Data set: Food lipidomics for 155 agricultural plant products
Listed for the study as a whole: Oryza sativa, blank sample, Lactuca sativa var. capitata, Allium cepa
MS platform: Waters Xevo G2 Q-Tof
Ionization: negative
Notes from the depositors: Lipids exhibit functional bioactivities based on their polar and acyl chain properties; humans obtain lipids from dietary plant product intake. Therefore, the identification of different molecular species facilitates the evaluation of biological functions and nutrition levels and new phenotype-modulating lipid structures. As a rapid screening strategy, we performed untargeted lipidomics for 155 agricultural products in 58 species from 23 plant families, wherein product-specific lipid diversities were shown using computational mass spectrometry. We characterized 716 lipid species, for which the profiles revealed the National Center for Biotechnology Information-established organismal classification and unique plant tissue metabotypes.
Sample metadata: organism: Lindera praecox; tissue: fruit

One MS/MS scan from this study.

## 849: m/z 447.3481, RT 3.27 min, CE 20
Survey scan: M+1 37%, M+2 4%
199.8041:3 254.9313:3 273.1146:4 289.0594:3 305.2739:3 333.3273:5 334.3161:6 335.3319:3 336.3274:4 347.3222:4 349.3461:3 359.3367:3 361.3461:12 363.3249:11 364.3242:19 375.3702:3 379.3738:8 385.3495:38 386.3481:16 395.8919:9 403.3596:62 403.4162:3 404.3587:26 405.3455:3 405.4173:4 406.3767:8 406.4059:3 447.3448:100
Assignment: Ion formula C28H47O4-; adduct and structure open.
Peak assignments: m/z 335.3319 C23H43O- (loss of C5H4O3); m/z 349.3461 C24H45O- (loss of C4H2O3); m/z 361.3461 C25H45O- (loss of C3H2O3); m/z 363.3249 C24H43O2- (loss of C4H4O2); m/z 385.3495 C27H45O- (loss of CH2O3); m/z 403.3596 C27H47O2- (loss of CO2); m/z 447.3448 C28H47O4- (precursor)
